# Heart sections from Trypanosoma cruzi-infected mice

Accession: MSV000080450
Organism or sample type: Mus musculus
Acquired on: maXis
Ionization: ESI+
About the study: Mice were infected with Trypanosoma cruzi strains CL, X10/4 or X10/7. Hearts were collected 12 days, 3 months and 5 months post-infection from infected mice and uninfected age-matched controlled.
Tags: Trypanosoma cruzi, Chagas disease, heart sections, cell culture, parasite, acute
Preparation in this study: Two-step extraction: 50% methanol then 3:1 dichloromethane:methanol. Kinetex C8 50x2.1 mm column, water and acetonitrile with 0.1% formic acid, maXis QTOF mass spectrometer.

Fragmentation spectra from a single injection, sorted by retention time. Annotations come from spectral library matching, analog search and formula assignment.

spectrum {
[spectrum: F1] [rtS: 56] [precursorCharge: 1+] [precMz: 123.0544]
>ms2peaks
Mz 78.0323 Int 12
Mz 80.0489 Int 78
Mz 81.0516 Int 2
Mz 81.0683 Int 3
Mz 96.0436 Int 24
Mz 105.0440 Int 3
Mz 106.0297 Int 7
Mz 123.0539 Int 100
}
C6H6N2O, seen as [M+H]+; assigned to Nicotinamide, NC(=O)c1cccnc1. Class: Pyridines and derivatives.
Fragment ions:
123.0539 C6H7N2O+ (precursor)
106.0297 C6H4NO+ (NH3 lost)
105.0440 C6H5N2+ (H2O lost)
96.0436 C5H6NO+ (HCN lost)
80.0489 C5H6N+ (HNCO lost)
78.0323 C5H4N+ (CH3NO lost)
Possible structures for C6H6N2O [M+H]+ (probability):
91% Nicotinamide, NC(=O)c1cccnc1
9% none of these

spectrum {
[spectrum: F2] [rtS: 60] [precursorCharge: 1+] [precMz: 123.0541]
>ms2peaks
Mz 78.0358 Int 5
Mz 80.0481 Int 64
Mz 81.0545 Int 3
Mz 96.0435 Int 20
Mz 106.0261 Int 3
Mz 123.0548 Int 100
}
C6H6N2O, seen as [M+H]+; assigned to Nicotinamide, NC(=O)c1cccnc1. Class: Pyridines and derivatives.
Fragment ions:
123.0548 C6H7N2O+ (precursor)
96.0435 C5H6NO+ (HCN lost)
80.0481 C5H6N+ (HNCO lost)
Possible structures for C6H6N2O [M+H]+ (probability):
90% Nicotinamide, NC(=O)c1cccnc1
10% none of these

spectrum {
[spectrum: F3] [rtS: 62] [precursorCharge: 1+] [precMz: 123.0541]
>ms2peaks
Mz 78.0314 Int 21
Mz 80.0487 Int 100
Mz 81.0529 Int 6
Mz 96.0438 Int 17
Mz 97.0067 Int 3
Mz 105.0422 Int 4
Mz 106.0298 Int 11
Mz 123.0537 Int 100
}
C6H6N2O, seen as [M+H]+; assigned to Nicotinamide, NC(=O)c1cccnc1. Class: Pyridines and derivatives.
Fragment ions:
123.0537 C6H7N2O+ (precursor)
106.0298 C6H4NO+ (NH3 lost)
96.0438 C5H6NO+ (HCN lost)
80.0487 C5H6N+ (HNCO lost)
Possible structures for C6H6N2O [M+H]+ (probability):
91% Nicotinamide, NC(=O)c1cccnc1
9% none of these

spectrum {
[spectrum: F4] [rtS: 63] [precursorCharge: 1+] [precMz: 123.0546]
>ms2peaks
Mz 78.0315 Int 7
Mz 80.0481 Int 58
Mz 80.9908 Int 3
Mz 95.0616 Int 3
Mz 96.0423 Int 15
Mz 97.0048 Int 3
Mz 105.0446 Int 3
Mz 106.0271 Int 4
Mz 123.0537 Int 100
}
Nicotinamide, C6H6N2O, [M+H]+, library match (level 2). SMILES N=C(O)c1cccnc1 Could also be Isonicotinamide (NC(=O)c1ccncc1). Belongs to Organoheterocyclic compounds / Pyridines and derivatives.
Fragment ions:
123.0537 C6H7N2O+ (precursor)
106.0271 C6H4NO+ (NH3 lost)
96.0423 C5H6NO+ (HCN lost)
80.0481 C5H6N+ (HNCO lost)

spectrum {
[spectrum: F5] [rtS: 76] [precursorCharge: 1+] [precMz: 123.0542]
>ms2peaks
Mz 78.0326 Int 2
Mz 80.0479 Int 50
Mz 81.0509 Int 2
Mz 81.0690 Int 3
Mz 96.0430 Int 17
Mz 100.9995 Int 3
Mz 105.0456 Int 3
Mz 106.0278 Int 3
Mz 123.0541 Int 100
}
Level 2: Nicotinamide | C6H6N2O | [M+H]+ | N=C(O)c1cccnc1 Alternative with the same formula: Isonicotinamide (NC(=O)c1ccncc1).
Fragment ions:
123.0541 C6H7N2O+ (precursor)
106.0278 C6H4NO+ (NH3 lost)
96.0430 C5H6NO+ (HCN lost)
80.0479 C5H6N+ (HNCO lost)
78.0326 C5H4N+ (CH3NO lost)

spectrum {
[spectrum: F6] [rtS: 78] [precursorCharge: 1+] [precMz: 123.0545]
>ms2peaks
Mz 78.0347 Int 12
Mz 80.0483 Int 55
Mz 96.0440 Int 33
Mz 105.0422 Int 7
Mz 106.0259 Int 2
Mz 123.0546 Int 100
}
C6H6N2O, seen as [M+H]+; assigned to Nicotinamide, NC(=O)c1cccnc1. Class: Pyridines and derivatives.
Fragment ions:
123.0546 C6H7N2O+ (precursor)
96.0440 C5H6NO+ (HCN lost)
80.0483 C5H6N+ (HNCO lost)
78.0347 C5H4N+ (CH3NO lost)
Possible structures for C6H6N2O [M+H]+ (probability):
90% Nicotinamide, NC(=O)c1cccnc1
10% none of these

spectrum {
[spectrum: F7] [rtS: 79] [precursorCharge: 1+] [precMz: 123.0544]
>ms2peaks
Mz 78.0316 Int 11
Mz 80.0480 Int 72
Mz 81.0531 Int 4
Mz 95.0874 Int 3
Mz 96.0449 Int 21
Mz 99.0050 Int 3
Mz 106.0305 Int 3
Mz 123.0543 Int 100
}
C6H6N2O, seen as [M+H]+; assigned to Nicotinamide, NC(=O)c1cccnc1. Class: Pyridines and derivatives.
Fragment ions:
123.0543 C6H7N2O+ (precursor)
96.0449 C5H6NO+ (HCN lost)
80.0480 C5H6N+ (HNCO lost)
Possible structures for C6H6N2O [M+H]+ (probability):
90% Nicotinamide, NC(=O)c1cccnc1
10% none of these

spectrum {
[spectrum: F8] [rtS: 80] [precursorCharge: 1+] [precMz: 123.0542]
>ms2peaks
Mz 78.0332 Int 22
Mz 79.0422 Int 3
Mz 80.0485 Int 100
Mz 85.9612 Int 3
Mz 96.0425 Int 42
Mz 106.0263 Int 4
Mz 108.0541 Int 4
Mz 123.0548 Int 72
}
C6H6N2O, seen as [M+H]+; assigned to Nicotinamide, NC(=O)c1cccnc1.
Fragment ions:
123.0548 C6H7N2O+ (precursor)
96.0425 C5H6NO+ (HCN lost)
80.0485 C5H6N+ (HNCO lost)
78.0332 C5H4N+ (CH3NO lost)
Possible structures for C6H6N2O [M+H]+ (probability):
90% Nicotinamide, NC(=O)c1cccnc1
10% none of these

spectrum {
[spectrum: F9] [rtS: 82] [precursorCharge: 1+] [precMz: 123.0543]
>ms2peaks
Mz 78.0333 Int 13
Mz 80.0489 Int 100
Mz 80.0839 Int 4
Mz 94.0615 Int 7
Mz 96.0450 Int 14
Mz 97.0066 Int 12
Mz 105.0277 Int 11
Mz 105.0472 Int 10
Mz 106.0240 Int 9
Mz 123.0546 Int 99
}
Putatively Nicotinamide (C6H6N2O, [M+H]+): N=C(O)c1cccnc1 The isomer Isonicotinamide (NC(=O)c1ccncc1) fits about as well.
Fragment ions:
123.0546 C6H7N2O+ (precursor)
96.0450 C5H6NO+ (HCN lost)
80.0489 C5H6N+ (HNCO lost)
78.0333 C5H4N+ (CH3NO lost)

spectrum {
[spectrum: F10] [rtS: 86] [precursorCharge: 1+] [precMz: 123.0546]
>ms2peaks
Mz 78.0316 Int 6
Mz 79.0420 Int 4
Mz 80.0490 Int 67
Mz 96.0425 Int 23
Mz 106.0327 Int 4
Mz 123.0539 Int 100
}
C6H6N2O, seen as [M+H]+; assigned to Nicotinamide, NC(=O)c1cccnc1. Class: Pyridines and derivatives.
Fragment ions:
123.0539 C6H7N2O+ (precursor)
96.0425 C5H6NO+ (HCN lost)
80.0490 C5H6N+ (HNCO lost)
Possible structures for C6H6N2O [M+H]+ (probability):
90% Nicotinamide, NC(=O)c1cccnc1
10% none of these

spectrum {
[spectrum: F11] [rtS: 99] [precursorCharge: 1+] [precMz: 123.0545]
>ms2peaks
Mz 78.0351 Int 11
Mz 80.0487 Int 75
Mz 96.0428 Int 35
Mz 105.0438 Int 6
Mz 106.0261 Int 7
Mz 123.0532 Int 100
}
C6H6N2O, seen as [M+H]+; assigned to Nicotinamide, NC(=O)c1cccnc1. Class: Pyridines and derivatives.
Fragment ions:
123.0532 C6H7N2O+ (precursor)
105.0438 C6H5N2+ (H2O lost)
96.0428 C5H6NO+ (HCN lost)
80.0487 C5H6N+ (HNCO lost)
Possible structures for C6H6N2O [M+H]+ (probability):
90% Nicotinamide, NC(=O)c1cccnc1
10% none of these

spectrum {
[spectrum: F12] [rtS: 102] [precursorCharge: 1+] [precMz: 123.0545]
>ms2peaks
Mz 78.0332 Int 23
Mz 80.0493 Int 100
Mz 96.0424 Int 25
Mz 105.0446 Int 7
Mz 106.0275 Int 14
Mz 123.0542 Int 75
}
C6H6N2O, seen as [M+H]+; assigned to Nicotinamide, NC(=O)c1cccnc1. Class: Pyridines and derivatives.
Fragment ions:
123.0542 C6H7N2O+ (precursor)
106.0275 C6H4NO+ (NH3 lost)
105.0446 C6H5N2+ (H2O lost)
96.0424 C5H6NO+ (HCN lost)
80.0493 C5H6N+ (HNCO lost)
78.0332 C5H4N+ (CH3NO lost)
Possible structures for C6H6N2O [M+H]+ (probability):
90% Nicotinamide, NC(=O)c1cccnc1
10% none of these

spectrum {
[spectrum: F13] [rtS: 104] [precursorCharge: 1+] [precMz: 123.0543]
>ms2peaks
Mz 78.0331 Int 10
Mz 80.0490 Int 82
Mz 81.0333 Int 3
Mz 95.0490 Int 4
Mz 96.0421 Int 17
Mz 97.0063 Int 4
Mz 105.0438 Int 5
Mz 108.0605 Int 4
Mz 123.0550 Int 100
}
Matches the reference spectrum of Nicotinamide. Formula C6H6N2O, ion [M+H]+, structure N=C(O)c1cccnc1. Ambiguous: Isonicotinamide (NC(=O)c1ccncc1) fits too. Belongs to Pyridines and derivatives.
Fragment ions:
123.0550 C6H7N2O+ (precursor)
80.0490 C5H6N+ (HNCO lost)
78.0331 C5H4N+ (CH3NO lost)

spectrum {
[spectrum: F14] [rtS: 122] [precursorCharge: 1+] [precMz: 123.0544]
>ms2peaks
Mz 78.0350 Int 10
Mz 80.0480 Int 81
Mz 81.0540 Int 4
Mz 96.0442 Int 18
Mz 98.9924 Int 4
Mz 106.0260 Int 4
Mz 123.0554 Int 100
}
C6H6N2O, seen as [M+H]+; assigned to Nicotinamide, NC(=O)c1cccnc1. Class: Pyridines and derivatives.
Fragment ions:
123.0554 C6H7N2O+ (precursor)
96.0442 C5H6NO+ (HCN lost)
80.0480 C5H6N+ (HNCO lost)
78.0350 C5H4N+ (CH3NO lost)
Possible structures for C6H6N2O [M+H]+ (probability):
90% Nicotinamide, NC(=O)c1cccnc1
10% none of these

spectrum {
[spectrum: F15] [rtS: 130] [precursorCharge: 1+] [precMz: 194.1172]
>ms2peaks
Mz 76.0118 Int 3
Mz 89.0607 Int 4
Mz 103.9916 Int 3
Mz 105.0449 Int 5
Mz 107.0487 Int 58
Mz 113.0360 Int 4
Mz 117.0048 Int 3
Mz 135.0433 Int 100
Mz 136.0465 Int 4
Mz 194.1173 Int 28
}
The ion is C11H16NO2+.
Fragment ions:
194.1173 C11H16NO2+ (precursor)
135.0433 C8H7O2+ (C3H9N lost)
107.0487 C7H7O+ (C4H9NO lost)
Possible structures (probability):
14% (4-carboxyphenyl)methyl-trimethylazanium, C[N+](C)(C)Cc1ccc(C(=O)O)cc1 as [M]+
3% 2-phenyl-2-(trimethylazaniumyl)acetate, C[N+](C)(C)C(C(=O)[O-])c1ccccc1 as [M+H]+
3% C[N+](C)(C)CC(=O)c1ccc(O)cc1 as [M]+ (in silico)
80% none of these

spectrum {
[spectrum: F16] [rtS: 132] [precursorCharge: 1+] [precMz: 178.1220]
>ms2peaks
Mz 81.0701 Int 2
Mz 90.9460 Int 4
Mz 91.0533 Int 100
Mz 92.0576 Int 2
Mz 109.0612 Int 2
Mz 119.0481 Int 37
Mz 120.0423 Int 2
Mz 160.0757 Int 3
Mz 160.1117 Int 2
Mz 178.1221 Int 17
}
The ion is C11H16NO+.
Fragment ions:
178.1221 C11H16NO+ (precursor)
119.0481 C8H7O+ (C3H9N lost)
91.0533 C7H7+ (C4H9NO lost)
Possible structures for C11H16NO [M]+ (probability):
38% (2-formylphenyl)methyl-trimethylazanium, C[N+](C)(C)Cc1ccccc1C=O
25% (4-formylphenyl)methyl-trimethylazanium, C[N+](C)(C)Cc1ccc(C=O)cc1
5% trimethyl-(2-oxo-1-phenylethyl)azanium, C[N+](C)(C)C(C=O)c1ccccc1
5% trimethyl(phenacyl)azanium, C[N+](C)(C)CC(=O)c1ccccc1
27% none of these

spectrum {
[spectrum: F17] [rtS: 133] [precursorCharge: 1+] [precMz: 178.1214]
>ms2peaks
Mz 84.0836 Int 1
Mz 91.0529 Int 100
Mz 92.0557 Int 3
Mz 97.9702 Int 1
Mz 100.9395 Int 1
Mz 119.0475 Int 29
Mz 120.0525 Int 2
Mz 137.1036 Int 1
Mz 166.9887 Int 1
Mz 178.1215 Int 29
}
The ion is C11H16NO+.
Fragment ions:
178.1215 C11H16NO+ (precursor)
119.0475 C8H7O+ (C3H9N lost)
91.0529 C7H7+ (C4H9NO lost)
Possible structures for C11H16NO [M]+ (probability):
38% (2-formylphenyl)methyl-trimethylazanium, C[N+](C)(C)Cc1ccccc1C=O
25% (4-formylphenyl)methyl-trimethylazanium, C[N+](C)(C)Cc1ccc(C=O)cc1
5% trimethyl-(2-oxo-1-phenylethyl)azanium, C[N+](C)(C)C(C=O)c1ccccc1
5% trimethyl(phenacyl)azanium, C[N+](C)(C)CC(=O)c1ccccc1
27% none of these

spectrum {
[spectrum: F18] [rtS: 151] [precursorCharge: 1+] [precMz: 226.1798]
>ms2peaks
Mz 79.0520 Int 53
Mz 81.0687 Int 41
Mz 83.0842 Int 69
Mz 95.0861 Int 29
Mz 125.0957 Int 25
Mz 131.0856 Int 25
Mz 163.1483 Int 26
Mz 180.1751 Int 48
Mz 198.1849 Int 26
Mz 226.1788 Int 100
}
The ion is C13H24NO2+.
Fragment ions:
226.1788 C13H24NO2+ (precursor)
198.1849 C12H24NO+ (CO lost)
180.1751 C12H22N+ (CH2O2 lost)
163.1483 C12H19+ (CH5NO2 lost)
131.0856 C10H11+ (C3H13NO2 lost)
125.0957 C8H13O+
95.0861 C7H11+
83.0842 C6H11+
81.0687 C6H9+

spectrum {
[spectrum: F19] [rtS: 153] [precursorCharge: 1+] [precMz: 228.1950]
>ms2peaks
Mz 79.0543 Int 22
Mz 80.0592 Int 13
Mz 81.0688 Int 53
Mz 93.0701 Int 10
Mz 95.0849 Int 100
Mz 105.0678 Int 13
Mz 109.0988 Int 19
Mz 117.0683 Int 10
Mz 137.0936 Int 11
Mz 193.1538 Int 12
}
The ion is C13H26NO2+.
Fragment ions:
117.0683 C9H9+
105.0678 C8H9+
95.0849 C7H11+
93.0701 C7H9+
81.0688 C6H9+
79.0543 C6H7+

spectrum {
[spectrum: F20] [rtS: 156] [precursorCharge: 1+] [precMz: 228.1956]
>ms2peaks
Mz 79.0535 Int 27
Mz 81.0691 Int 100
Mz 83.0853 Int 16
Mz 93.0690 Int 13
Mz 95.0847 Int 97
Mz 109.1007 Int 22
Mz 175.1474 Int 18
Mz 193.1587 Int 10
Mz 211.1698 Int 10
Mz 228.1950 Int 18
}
The ion is C13H26NO2+.
Fragment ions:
228.1950 C13H26NO2+ (precursor)
211.1698 C13H23O2+ (NH3 lost)
193.1587 C13H21O+ (H2O + NH3 lost)
175.1474 C13H19+ (2 H2O + NH3 lost)
109.1007 C8H13+
95.0847 C7H11+
93.0690 C7H9+
83.0853 C6H11+
81.0691 C6H9+
79.0535 C6H7+

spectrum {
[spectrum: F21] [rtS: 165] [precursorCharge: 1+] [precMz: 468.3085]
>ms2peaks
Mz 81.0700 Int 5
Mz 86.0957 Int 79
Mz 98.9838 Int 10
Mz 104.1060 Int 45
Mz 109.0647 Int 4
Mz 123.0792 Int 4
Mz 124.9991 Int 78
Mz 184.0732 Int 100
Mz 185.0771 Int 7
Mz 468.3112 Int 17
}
lysophosphatidylcholine; LPC 14:0; C22H46NO7P; [M+H]+.
Fragment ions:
468.3112 C22H47NO7P+ (precursor)
124.9991 C2H6O4P+
123.0792 C8H11O+
104.1060 C5H14NO+
98.9838 H4O4P+
86.0957 C5H12N+
81.0700 C6H9+

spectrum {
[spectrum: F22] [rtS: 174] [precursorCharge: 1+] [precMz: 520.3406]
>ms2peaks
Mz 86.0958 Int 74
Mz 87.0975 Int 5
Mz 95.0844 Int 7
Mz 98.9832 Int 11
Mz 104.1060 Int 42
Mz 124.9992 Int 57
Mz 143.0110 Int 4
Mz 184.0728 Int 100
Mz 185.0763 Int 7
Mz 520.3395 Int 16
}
LPC 18:2, C26H50NO7P, [M+H]+; lysophosphatidylcholine by its class-specific fragments.
Fragment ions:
520.3395 C26H51NO7P+ (precursor)
184.0728 C5H15NO4P+
124.9992 C2H6O4P+
104.1060 C5H14NO+
98.9832 H4O4P+
95.0844 C7H11+
86.0958 C5H12N+

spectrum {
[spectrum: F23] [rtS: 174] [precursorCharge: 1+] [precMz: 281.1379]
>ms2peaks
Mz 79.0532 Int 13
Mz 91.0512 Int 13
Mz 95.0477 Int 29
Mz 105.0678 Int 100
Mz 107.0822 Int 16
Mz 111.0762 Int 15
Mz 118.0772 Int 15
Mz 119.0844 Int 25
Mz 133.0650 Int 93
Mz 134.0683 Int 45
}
The ion is C15H21O5+.
Fragment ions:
133.0650 C9H9O+
119.0844 C9H11+
105.0678 C8H9+
95.0477 C6H7O+
79.0532 C6H7+

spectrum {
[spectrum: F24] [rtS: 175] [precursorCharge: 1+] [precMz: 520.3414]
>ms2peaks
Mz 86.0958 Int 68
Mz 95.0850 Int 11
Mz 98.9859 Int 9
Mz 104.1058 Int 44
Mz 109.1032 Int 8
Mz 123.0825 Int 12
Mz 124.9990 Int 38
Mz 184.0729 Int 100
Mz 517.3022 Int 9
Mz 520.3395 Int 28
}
Lipid: LPC 18:2 (C26H50NO7P, [M+H]+).
Fragment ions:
520.3395 C26H51NO7P+ (precursor)
184.0729 C5H15NO4P+
124.9990 C2H6O4P+
104.1058 C5H14NO+
95.0850 C7H11+
86.0958 C5H12N+

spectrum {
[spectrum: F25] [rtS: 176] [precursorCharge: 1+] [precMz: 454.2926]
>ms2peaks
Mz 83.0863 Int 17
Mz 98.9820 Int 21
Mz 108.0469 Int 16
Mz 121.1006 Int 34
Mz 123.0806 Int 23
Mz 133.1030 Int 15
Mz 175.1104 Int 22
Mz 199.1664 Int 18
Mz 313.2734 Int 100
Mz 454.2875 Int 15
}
Level 3: LPE 16:0 | C21H44NO7P | [M+H]+.
Fragment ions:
454.2875 C21H45NO7P+ (precursor)
313.2734 C19H37O3+
199.1664 C12H23O2+
175.1104 C12H15O+
123.0806 C8H11O+
121.1006 C9H13+
98.9820 H4O4P+
83.0863 C6H11+

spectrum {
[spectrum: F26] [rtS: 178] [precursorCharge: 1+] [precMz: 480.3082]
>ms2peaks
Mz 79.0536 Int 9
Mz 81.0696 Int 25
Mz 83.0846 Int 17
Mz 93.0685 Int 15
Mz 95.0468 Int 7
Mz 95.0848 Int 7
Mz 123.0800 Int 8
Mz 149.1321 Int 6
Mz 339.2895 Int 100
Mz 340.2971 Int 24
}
[M+H]+ of LPE 18:1, C23H46NO7P (rule-based lipid annotation).
Fragment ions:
339.2895 C21H39O3+
149.1321 C11H17+
123.0800 C8H11O+
95.0848 C7H11+
93.0685 C7H9+
83.0846 C6H11+
81.0696 C6H9+
79.0536 C6H7+

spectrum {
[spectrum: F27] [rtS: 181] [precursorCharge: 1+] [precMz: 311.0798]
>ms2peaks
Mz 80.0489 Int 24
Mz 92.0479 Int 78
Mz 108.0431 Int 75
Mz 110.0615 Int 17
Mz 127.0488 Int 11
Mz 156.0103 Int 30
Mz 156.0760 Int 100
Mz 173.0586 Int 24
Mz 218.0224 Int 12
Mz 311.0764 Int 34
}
[M+H]+ of C12H14N4O4S. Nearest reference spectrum Sulfadimethoxine, COc1cc(NS(=O)(=O)c2ccc(N)cc2)nc(OC)n1; the fit is partial, so an isomer is as likely.
Fragment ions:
311.0764 C12H15N4O4S+ (precursor)
218.0224 C6H8N3O4S+ (C6H7N lost)
156.0760 C6H10N3O2+
156.0103 C6H6NO2S+
127.0488 C5H7N2O2+
108.0431 C6H6NO+
92.0479 C6H6N+
80.0489 C5H6N+

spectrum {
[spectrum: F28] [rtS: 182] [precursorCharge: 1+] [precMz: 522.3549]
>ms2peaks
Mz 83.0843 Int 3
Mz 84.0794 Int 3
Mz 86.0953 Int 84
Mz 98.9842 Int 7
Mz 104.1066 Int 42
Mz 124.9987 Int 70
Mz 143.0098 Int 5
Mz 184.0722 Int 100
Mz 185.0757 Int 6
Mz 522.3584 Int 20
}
[M+H]+ of LPC 18:1, C26H52NO7P (rule-based lipid annotation).
Fragment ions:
522.3584 C26H53NO7P+ (precursor)
184.0722 C5H15NO4P+
143.0098 C2H8O5P+
124.9987 C2H6O4P+
104.1066 C5H14NO+
98.9842 H4O4P+
86.0953 C5H12N+

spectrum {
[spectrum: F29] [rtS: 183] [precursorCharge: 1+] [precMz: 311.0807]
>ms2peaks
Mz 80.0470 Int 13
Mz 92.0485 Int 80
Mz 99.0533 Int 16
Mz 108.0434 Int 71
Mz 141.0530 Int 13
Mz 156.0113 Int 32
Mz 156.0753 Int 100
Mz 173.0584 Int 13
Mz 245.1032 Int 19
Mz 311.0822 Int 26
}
Level 3: C12H14N4O4S | [M+H]+ | Sulfadimethoxine or isomer | COc1cc(NS(=O)(=O)c2ccc(N)cc2)nc(OC)n1. Belongs to Benzenoids / Benzene and substituted derivatives.
Fragment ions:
311.0822 C12H15N4O4S+ (precursor)
245.1032 C12H13N4O2+ (H2O2S lost)
156.0753 C6H10N3O2+
156.0113 C6H6NO2S+
141.0530 C7H9O3+
108.0434 C6H6NO+
99.0533 C4H7N2O+
92.0485 C6H6N+

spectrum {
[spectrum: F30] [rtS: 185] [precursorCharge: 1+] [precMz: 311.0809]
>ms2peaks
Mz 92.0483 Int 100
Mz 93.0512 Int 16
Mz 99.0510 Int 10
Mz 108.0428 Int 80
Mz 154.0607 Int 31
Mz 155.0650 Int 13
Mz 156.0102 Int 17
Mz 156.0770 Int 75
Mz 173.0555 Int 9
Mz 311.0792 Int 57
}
[M+H]+ of C12H14N4O4S. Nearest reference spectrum Sulfadimethoxine, COc1cc(NS(=O)(=O)c2ccc(N)cc2)nc(OC)n1; the fit is partial, so an isomer is as likely. Belongs to Benzene and substituted derivatives.
Fragment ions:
311.0792 C12H15N4O4S+ (precursor)
173.0555 C6H9N2O4+
156.0770 C6H10N3O2+
156.0102 C6H6NO2S+
154.0607 C6H8N3O2+
92.0483 C6H6N+

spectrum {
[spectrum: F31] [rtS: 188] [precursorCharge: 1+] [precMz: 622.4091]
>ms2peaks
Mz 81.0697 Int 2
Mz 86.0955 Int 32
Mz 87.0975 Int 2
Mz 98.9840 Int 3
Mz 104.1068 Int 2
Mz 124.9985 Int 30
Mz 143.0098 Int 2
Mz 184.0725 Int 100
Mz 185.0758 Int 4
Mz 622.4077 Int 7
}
Ion C31H61NO9P+, likely [M]+ of C31H61NO9P; structure open. Class: Glycerophospholipids.
Fragment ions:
622.4077 C31H61NO9P+ (precursor)
184.0725 C5H15NO4P+
124.9985 C2H6O4P+
86.0955 C5H12N+

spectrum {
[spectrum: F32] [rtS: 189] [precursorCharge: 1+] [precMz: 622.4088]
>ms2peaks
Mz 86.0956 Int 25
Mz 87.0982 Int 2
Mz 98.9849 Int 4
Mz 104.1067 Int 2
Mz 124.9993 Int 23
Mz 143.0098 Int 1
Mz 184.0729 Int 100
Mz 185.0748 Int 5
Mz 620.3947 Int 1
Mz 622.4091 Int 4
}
Ion C31H61NO9P+, likely [M]+ of C31H61NO9P; structure open.
Fragment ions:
622.4091 C31H61NO9P+ (precursor)
124.9993 C2H6O4P+
86.0956 C5H12N+

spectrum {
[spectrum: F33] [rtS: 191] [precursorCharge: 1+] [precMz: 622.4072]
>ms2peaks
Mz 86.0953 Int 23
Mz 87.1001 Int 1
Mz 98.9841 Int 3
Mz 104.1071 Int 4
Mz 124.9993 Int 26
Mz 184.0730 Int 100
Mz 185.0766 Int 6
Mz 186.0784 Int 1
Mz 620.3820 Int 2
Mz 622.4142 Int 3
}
Ion C31H61NO9P+, likely [M]+ of C31H61NO9P; structure open. Class: Glycerophospholipids.
Fragment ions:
124.9993 C2H6O4P+
86.0953 C5H12N+

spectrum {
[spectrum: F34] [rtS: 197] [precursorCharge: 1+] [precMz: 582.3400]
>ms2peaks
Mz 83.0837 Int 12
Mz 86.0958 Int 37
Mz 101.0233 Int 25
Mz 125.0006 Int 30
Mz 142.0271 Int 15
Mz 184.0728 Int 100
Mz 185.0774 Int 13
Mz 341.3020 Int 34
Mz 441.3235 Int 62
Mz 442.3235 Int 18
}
The ion is C27H53NO10P+. Class: Glycerophospholipids.
Fragment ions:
442.3235 C21H49NO6P+
341.3020 C21H41O3+
184.0728 C5H15NO4P+
125.0006 C2H6O4P+
101.0233 C4H5O3+
86.0958 C5H12N+
83.0837 C6H11+

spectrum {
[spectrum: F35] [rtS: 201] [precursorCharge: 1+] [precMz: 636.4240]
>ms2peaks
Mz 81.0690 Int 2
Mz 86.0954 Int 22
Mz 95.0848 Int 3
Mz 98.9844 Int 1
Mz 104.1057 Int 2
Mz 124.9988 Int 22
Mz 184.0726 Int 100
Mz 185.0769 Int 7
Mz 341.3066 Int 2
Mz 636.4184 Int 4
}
The ion is C32H63NO9P+. Class: Glycerophospholipids.
Fragment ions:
636.4184 C32H63NO9P+ (precursor)
184.0726 C5H15NO4P+
124.9988 C2H6O4P+
86.0954 C5H12N+

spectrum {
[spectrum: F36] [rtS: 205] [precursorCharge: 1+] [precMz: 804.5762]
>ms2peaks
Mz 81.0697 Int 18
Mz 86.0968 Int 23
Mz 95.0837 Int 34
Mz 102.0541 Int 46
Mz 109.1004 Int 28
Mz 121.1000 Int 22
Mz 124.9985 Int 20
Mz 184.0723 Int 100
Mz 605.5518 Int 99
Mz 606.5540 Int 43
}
Ion C43H83NO10P+, likely [M+H]+ of C43H82NO10P; structure open. Class: Glycerophospholipids.
Fragment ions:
605.5518 C39H73O4+
184.0723 C5H15NO4P+
124.9985 C2H6O4P+
121.1000 C9H13+
109.1004 C8H13+
102.0541 C4H8NO2+
95.0837 C7H11+
86.0968 C5H12N+
81.0697 C6H9+
Possible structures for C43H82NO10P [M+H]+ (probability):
30% CCCCCCCCC=CCCCCCCCC(=O)OC(COC(=O)CCCCCCCCCCCCCCCCC)COP(=O)(O)OCCNCC(=O)O
12% PT(18:0/18:1(9Z)), CCCCCCCCC=CCCCCCCCC(=O)OC(COC(=O)CCCCCCCCCCCCCCCCC)COP(=O)(O)OC(C)C(N)C(=O)O
4% CCCCCCCCC=CCCCCCCCC(=O)OC(COC(=O)CCCCCCCCCCCCCCCCC)COP(=O)(O)OCC(NC)C(=O)O
54% none of these

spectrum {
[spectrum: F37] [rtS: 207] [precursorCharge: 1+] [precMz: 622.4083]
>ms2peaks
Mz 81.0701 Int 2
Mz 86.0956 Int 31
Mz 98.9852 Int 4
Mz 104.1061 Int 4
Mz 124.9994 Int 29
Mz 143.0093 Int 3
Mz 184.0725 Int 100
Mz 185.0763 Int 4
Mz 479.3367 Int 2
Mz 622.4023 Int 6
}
Ion C31H61NO9P+, likely [M]+ of C31H61NO9P; structure open.
Fragment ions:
622.4023 C31H61NO9P+ (precursor)
184.0725 C5H15NO4P+
124.9994 C2H6O4P+
86.0956 C5H12N+

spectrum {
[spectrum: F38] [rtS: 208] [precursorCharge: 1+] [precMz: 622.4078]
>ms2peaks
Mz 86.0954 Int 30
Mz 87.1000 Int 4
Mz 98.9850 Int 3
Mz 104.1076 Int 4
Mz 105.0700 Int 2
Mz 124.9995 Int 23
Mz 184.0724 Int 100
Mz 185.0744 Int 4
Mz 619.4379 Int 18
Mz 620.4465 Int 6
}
Ion C31H61NO9P+, likely [M]+ of C31H61NO9P; structure open. Class: Glycerophospholipids.
Fragment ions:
184.0724 C5H15NO4P+
124.9995 C2H6O4P+
104.1076 C5H14NO+
86.0954 C5H12N+
